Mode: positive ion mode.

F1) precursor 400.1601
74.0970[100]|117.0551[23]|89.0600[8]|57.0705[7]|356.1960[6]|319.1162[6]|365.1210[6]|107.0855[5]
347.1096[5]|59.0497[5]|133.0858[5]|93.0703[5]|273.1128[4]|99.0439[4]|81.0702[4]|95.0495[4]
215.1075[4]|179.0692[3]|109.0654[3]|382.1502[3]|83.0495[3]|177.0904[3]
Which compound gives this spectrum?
Peaks explained: 117.0551 C5H9O3+, 89.0600 C4H9O2+, 74.0970 C4H12N+. Best ion formula, uncertain: C18H26NO9+. Observed at 3.3 min.

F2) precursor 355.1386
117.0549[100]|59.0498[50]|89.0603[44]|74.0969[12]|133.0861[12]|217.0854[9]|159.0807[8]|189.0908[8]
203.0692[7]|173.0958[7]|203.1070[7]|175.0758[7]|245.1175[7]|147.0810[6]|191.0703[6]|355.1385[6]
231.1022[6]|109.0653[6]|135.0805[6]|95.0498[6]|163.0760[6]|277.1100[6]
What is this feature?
Fragment formulas: 117.0549 C5H9O3+, 59.0498 C3H7O+. C17H23O8+; most likely C17H22O8 as [M+H]+. No structure assigned. Observed at 3.3 min.

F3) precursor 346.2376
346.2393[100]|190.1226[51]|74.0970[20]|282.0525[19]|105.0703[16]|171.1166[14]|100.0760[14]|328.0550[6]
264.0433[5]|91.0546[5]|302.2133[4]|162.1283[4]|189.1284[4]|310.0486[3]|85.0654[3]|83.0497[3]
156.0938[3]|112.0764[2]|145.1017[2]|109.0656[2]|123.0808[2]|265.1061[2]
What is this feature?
Ion formula C21H32NO3+; adduct and structure open. Observed at 3.4 min.

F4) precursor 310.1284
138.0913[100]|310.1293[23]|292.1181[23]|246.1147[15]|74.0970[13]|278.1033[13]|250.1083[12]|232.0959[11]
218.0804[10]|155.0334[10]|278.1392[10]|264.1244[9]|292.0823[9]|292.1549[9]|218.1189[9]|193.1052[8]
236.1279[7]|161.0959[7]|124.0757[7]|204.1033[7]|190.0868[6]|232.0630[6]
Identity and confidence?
Assigned ions: 292.1181 C15H18NO5+, 138.0913 C8H12NO+. Ion formula C15H20NO6+; adduct and structure open. Observed at 3.4 min.

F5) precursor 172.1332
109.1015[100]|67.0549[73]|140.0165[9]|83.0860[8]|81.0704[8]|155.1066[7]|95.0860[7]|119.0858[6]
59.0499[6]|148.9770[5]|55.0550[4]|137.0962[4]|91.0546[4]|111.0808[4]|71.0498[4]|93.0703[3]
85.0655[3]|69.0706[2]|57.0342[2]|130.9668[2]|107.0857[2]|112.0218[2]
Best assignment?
Fragment formulas: 155.1066 C9H15O2+, 109.1015 C8H13+, 95.0860 C7H11+, 83.0860 C6H11+, 81.0704 C6H9+, 67.0549 C5H7+. Ion formula C9H18NO2+; adduct and structure open. Observed at 3.4 min.

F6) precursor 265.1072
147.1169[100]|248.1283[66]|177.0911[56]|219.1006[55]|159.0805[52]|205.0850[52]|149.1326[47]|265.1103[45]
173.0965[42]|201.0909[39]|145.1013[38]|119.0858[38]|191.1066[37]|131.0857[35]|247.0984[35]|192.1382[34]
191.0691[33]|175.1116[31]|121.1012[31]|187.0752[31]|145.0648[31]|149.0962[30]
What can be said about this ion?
Peaks explained: 201.0909 C13H13O2+, 177.0911 C11H13O2+, 173.0965 C12H13O+, 159.0805 C11H11O+, 149.1326 C11H17+, 147.1169 C11H15+. Ion formula C14H17O5+; adduct and structure open. Observed at 3.5 min.

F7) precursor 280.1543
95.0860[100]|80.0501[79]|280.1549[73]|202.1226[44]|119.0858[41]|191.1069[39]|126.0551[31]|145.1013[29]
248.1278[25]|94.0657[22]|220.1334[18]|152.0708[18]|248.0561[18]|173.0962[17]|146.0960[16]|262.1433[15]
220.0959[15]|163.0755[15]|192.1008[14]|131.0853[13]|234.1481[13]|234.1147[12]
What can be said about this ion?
Assigned ions: 202.1226 C13H16NO+, 95.0860 C7H11+, 80.0501 C5H6N+. Ion formula C15H22NO4+; adduct and structure open. May be an in-source fragment. Observed at 3.5 min.

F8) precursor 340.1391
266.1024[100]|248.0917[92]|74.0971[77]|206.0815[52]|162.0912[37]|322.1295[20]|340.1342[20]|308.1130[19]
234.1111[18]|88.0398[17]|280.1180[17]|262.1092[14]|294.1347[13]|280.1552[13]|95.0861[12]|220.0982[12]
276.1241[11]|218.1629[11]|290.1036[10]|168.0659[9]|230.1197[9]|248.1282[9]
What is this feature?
Peaks explained: 266.1024 C13H16NO5+, 248.0917 C13H14NO4+, 74.0971 C4H12N+. C16H22NO7+; most likely C16H21NO7 as [M+H]+. No structure assigned. Observed at 3.6 min.

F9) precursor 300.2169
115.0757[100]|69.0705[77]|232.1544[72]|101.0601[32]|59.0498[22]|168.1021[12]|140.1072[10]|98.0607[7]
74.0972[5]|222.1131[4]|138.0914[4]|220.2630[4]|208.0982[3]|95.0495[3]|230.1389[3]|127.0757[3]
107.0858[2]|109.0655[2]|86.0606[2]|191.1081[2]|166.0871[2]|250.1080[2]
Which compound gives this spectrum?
Fragment formulas: 115.0757 C6H11O2+, 69.0705 C5H9+. Ion formula C16H30NO4+; adduct and structure open. Observed at 3.7 min.

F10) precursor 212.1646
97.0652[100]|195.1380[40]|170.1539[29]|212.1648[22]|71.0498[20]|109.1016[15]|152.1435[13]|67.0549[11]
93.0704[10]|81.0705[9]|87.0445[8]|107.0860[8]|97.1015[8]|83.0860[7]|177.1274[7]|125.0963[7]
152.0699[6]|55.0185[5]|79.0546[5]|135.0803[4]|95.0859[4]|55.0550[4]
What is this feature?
Assigned ions: 195.1380 C12H19O2+, 170.1539 C10H20NO+, 97.0652 C6H9O+, 71.0498 C4H7O+. Ion formula C12H22NO2+; adduct and structure open. Observed at 3.8 min.

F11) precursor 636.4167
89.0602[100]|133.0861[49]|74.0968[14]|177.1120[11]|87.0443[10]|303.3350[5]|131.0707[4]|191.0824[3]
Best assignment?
Main product ions: 177.1120 C8H17O4+, 133.0861 C6H13O3+, 131.0707 C6H11O3+, 89.0602 C4H9O2+, 87.0443 C4H7O2+. C28H62NO14+; most likely C28H58O14 as [M+NH4]+. No structure assigned. Class: Organooxygen compounds. Observed at 3.9 min.
Possible structures for C28H58O14 [M+NH4]+ (probability): CCOCCOCCOCCOCCOCCOCCOCCOCCOCCOCCOCCOCCOCCO (0.19); OCCOCCOCCOCCOCCOCCOCCCCOCCOCCOCCOCCOCCOCCO (in silico) (0.13); none of these (0.68)

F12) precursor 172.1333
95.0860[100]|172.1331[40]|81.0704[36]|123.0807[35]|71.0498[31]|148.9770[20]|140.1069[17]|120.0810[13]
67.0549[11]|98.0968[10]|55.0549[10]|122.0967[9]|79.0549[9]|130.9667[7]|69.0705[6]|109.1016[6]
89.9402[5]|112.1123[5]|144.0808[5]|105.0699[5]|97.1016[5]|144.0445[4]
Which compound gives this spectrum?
Main product ions: 123.0807 C8H11O+, 95.0860 C7H11+, 81.0704 C6H9+, 71.0498 C4H7O+. Ion formula C9H18NO2+; adduct and structure open. Observed at 4.0 min.

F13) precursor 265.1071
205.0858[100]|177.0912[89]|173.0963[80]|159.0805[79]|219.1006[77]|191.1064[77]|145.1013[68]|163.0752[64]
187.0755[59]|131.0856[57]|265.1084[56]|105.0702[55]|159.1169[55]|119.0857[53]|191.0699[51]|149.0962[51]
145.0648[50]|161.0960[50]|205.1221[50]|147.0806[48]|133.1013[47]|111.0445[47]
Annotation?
Fragment formulas: 205.0858 C12H13O3+, 177.0912 C11H13O2+. Ion formula C14H17O5+; adduct and structure open. Observed at 4.1 min.

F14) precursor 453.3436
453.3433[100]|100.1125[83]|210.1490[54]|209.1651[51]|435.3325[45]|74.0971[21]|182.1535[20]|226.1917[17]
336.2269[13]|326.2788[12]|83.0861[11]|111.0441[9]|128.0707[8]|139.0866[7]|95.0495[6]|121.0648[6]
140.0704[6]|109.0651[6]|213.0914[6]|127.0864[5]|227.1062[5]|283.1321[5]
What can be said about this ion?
Fragments: 226.1917 C12H24N3O+, 210.1490 C12H20NO2+, 209.1651 C12H21N2O+, 100.1125 C6H14N+, 83.0861 C6H11+, 74.0971 C4H12N+. Ion formula C24H45N4O4+; adduct and structure open. Class: Lactams. Observed at 4.1 min.

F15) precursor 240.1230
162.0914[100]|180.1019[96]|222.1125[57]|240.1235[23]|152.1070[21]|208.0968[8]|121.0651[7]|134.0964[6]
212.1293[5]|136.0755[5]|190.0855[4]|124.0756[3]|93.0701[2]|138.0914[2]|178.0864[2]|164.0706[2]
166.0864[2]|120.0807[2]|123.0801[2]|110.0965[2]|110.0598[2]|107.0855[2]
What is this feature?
Ion formula C12H18NO4+; adduct and structure open. Observed at 4.1 min.

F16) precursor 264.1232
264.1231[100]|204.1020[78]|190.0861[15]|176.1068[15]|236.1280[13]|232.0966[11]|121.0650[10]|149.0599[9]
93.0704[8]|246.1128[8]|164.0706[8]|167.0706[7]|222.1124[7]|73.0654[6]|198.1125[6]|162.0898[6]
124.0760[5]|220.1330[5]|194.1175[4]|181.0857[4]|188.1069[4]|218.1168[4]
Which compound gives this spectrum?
Fragment formulas: 236.1280 C13H18NO3+, 204.1020 C12H14NO2+, 190.0861 C11H12NO2+, 176.1068 C11H14NO+. Ion formula C14H18NO4+; adduct and structure open. Observed at 4.1 min.

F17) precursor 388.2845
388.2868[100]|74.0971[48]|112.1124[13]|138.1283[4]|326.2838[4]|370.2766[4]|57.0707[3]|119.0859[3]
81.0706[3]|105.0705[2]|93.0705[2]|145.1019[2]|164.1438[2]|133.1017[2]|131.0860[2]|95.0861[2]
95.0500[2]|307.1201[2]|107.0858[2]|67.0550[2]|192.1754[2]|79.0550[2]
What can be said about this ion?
Peaks explained: 138.1283 C9H16N+, 112.1124 C7H14N+, 74.0971 C4H12N+. Ion formula C24H38NO3+; adduct and structure open. Observed at 4.2 min.

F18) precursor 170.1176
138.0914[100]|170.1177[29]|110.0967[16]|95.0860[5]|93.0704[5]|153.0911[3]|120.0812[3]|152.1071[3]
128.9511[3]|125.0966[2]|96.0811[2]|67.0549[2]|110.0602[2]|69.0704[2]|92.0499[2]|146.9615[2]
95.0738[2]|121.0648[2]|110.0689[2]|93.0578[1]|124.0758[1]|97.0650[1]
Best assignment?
C9H16NO2+; most likely C9H15NO2 as [M+H]+. No structure assigned. Observed at 4.2 min.

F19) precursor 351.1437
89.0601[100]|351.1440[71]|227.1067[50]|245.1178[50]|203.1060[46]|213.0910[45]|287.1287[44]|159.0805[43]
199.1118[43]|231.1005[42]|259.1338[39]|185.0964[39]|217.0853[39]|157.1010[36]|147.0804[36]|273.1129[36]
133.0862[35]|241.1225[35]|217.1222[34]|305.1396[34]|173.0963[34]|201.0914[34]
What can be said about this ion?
Main product ions: 245.1178 C15H17O3+, 227.1067 C15H15O2+, 89.0601 C4H9O2+. C18H23O7+; most likely C18H22O7 as [M+H]+. No structure assigned. Observed at 4.2 min.

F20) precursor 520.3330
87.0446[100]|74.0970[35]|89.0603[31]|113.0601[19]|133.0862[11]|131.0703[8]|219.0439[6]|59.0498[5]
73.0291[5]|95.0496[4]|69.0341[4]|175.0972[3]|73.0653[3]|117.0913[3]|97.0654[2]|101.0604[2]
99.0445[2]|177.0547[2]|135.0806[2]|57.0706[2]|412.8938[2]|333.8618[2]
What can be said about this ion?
Fragment formulas: 133.0862 C6H13O3+, 131.0703 C6H11O3+, 113.0601 C6H9O2+, 89.0603 C4H9O2+, 87.0446 C4H7O2+, 59.0498 C3H7O+. Ion formula C22H50NO12+; adduct and structure open. Class: Organooxygen compounds. Observed at 4.2 min.

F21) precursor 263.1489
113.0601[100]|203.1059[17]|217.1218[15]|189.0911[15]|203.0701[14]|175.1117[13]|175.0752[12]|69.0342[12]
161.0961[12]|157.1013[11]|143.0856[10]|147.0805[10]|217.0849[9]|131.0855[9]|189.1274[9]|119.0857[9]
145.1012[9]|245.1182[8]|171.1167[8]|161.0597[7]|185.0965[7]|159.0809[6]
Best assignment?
Peaks explained: 175.0752 C11H11O2+, 113.0601 C6H9O2+. C12H23O6+; most likely C12H22O6 as [M+H]+. No structure assigned. Observed at 4.2 min.
Possible structures for C12H22O6 [M+H]+ (probability): C=C(C)C(=O)OCCOCCOCCOCCO (0.05); CC=CC(=O)OCCOCCOCCOCCO (0.04); O=C(OCCOCCOCCOCCO)C1CC1 (in silico) (0.03); none of these (0.88)

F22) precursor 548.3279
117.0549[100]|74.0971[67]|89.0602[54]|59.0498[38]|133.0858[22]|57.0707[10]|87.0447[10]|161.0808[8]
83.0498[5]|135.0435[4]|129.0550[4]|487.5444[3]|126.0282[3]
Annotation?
Main product ions: 117.0549 C5H9O3+, 89.0602 C4H9O2+. Ion formula C23H50NO13+; adduct and structure open. Observed at 4.2 min.

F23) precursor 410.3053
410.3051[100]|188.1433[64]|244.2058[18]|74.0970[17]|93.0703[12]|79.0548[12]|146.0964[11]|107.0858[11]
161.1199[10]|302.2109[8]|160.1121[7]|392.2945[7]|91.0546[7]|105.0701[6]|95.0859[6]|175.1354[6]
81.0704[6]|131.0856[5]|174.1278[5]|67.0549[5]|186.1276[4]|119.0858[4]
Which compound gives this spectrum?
Fragments: 244.2058 C17H26N+, 188.1433 C13H18N+. Ion formula C27H40NO2+; adduct and structure open. Observed at 4.3 min.

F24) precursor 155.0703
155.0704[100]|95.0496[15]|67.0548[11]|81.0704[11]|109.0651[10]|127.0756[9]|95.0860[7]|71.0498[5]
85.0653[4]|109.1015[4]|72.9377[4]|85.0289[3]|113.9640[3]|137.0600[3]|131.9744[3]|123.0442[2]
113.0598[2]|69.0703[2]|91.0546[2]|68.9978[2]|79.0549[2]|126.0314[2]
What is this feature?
Assigned ions: 95.0496 C6H7O+, 67.0548 C5H7+. Ion formula C8H11O3+; adduct and structure open. Observed at 4.3 min.

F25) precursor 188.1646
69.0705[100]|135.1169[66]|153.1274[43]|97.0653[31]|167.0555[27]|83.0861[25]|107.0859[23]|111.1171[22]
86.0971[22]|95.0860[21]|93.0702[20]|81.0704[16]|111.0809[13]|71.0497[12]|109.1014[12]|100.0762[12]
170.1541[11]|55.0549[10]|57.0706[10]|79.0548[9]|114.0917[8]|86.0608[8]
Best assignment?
Fragment formulas: 153.1274 C10H17O+, 135.1169 C10H15+, 97.0653 C6H9O+, 69.0705 C5H9+. Ion formula C10H22NO2+; adduct and structure open. Observed at 4.4 min.

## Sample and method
Source given for the study: environmental samples
Acquired on: Q Exactive HF
Preparation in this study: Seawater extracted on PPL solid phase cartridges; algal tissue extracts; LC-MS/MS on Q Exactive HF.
Sample metadata: setting: kelp forest site 1; extract: PPL solid phase extraction; material: seawater dissolved organic matter; water position: Benthos
Study: Non-targeted Metabolomics from Kelp Forest Dissolved Organic Matter
Tags: Dissolved Organic Matter, DOM, Metabolomics, Kelp, Algae
